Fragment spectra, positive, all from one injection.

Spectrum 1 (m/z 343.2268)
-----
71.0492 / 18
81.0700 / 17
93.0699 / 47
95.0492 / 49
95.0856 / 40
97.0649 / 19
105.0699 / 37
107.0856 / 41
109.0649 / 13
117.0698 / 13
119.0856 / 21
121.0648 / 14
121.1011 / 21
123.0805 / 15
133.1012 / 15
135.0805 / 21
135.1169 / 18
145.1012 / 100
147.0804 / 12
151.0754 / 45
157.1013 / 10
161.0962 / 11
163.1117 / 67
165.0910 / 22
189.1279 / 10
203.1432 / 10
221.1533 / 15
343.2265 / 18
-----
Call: The ion is C22H31O3+. Observed at 10.4 min.
Peak formulas, by exact mass: 343.2265 = C22H31O3+ precursor; 221.1533 = C14H21O2+; 203.1432 = C14H19O+; 189.1279 = C13H17O+; 165.0910 = C10H13O2+; 163.1117 = C11H15O+; 161.0962 = C11H13O+; 157.1013 = C12H13+; 151.0754 = C9H11O2+; 147.0804 = C10H11O+; 145.1012 = C11H13+; 135.1169 = C10H15+; 135.0805 = C9H11O+; 133.1012 = C10H13+; 123.0805 = C8H11O+; 121.1011 = C9H13+; 121.0648 = C8H9O+; 119.0856 = C9H11+; 117.0698 = C9H9+; 109.0649 = C7H9O+; 107.0856 = C8H11+; 105.0699 = C8H9+; 97.0649 = C6H9O+; 95.0856 = C7H11+; 95.0492 = C6H7O+; 93.0699 = C7H9+; 81.0700 = C6H9+; 71.0492 = C4H7O+

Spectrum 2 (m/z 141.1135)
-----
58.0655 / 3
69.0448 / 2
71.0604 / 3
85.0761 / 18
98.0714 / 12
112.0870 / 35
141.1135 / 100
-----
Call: Methenamine, C6H12N4, [M+H]+, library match (level 2). SMILES C1N2CN3CN1CN(C2)C3. Observed at 10.4 min.
Peak formulas, by exact mass: 141.1135 = C6H13N4+ precursor; 112.0870 = C5H10N3+; 98.0714 = C4H8N3+; 85.0761 = C4H9N2+; 71.0604 = C3H7N2+; 58.0655 = C3H8N+

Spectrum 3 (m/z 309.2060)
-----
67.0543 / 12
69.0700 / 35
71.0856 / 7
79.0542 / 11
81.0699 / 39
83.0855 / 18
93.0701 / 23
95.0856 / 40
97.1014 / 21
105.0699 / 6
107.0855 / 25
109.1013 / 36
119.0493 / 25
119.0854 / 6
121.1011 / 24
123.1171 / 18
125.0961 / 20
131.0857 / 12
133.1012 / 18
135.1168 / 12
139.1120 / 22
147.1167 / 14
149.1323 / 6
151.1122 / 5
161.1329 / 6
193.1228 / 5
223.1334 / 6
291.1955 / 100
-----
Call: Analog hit: FA 18:2;O3 | [M+H-2H2O]+ | delta +15.9949 | +O. Ion formula C18H29O4+. Reads as an extra oxygen (hydroxylated or oxidized form). The formula is firmer than the structure. Observed at 10.5 min.
Peak formulas, by exact mass: 291.1955 = C18H27O3+; 161.1329 = C12H17+; 151.1122 = C10H15O+; 149.1323 = C11H17+; 147.1167 = C11H15+; 139.1120 = C9H15O+; 135.1168 = C10H15+; 133.1012 = C10H13+; 131.0857 = C10H11+; 125.0961 = C8H13O+; 123.1171 = C9H15+; 121.1011 = C9H13+; 119.0854 = C9H11+; 109.1013 = C8H13+; 107.0855 = C8H11+; 105.0699 = C8H9+; 97.1014 = C7H13+; 95.0856 = C7H11+; 93.0701 = C7H9+; 83.0855 = C6H11+; 81.0699 = C6H9+; 79.0542 = C6H7+; 69.0700 = C5H9+; 67.0543 = C5H7+

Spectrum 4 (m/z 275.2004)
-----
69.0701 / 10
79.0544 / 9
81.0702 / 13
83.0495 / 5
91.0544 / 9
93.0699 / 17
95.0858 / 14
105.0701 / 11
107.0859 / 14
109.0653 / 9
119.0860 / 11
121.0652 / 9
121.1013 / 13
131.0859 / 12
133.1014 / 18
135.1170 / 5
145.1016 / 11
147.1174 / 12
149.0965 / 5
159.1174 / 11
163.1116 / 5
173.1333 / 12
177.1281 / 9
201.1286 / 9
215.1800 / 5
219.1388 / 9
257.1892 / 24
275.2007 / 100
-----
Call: The ion is C18H27O2+. Possibly formed in the source. Observed at 10.5 min.
Peak formulas, by exact mass: 275.2007 = C18H27O2+ precursor; 257.1892 = C18H25O+; 219.1388 = C14H19O2+; 215.1800 = C16H23+; 177.1281 = C12H17O+; 173.1333 = C13H17+; 163.1116 = C11H15O+; 159.1174 = C12H15+; 149.0965 = C10H13O+; 147.1174 = C11H15+; 145.1016 = C11H13+; 135.1170 = C10H15+; 133.1014 = C10H13+; 131.0859 = C10H11+; 121.1013 = C9H13+; 121.0652 = C8H9O+; 119.0860 = C9H11+; 109.0653 = C7H9O+; 107.0859 = C8H11+; 105.0701 = C8H9+; 95.0858 = C7H11+; 93.0699 = C7H9+; 91.0544 = C7H7+; 83.0495 = C5H7O+; 81.0702 = C6H9+; 79.0544 = C6H7+; 69.0701 = C5H9+

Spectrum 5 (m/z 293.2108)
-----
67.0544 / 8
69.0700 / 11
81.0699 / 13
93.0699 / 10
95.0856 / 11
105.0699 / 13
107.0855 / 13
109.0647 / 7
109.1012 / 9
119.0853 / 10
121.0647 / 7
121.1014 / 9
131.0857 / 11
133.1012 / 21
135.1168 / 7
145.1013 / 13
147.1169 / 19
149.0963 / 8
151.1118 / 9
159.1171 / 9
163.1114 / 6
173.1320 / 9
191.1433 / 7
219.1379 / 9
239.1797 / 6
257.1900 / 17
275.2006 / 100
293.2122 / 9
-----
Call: The ion is C18H29O3+. Possibly formed in the source. Observed at 10.5 min.
Peak formulas, by exact mass: 293.2122 = C18H29O3+ precursor; 275.2006 = C18H27O2+; 257.1900 = C18H25O+; 239.1797 = C18H23+; 219.1379 = C14H19O2+; 191.1433 = C13H19O+; 173.1320 = C13H17+; 163.1114 = C11H15O+; 159.1171 = C12H15+; 151.1118 = C10H15O+; 149.0963 = C10H13O+; 147.1169 = C11H15+; 145.1013 = C11H13+; 135.1168 = C10H15+; 133.1012 = C10H13+; 131.0857 = C10H11+; 121.1014 = C9H13+; 121.0647 = C8H9O+; 119.0853 = C9H11+; 109.1012 = C8H13+; 109.0647 = C7H9O+; 107.0855 = C8H11+; 105.0699 = C8H9+; 95.0856 = C7H11+; 93.0699 = C7H9+; 81.0699 = C6H9+; 69.0700 = C5H9+; 67.0544 = C5H7+

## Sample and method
Sample origin: Arabidopsis thaliana
MS platform: Q Exactive
Genotype: tt4-2 mutant expressing kava SPS2
Dataset: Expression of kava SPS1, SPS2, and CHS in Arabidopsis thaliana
Keywords: kava, Piper methysticum
MassIVE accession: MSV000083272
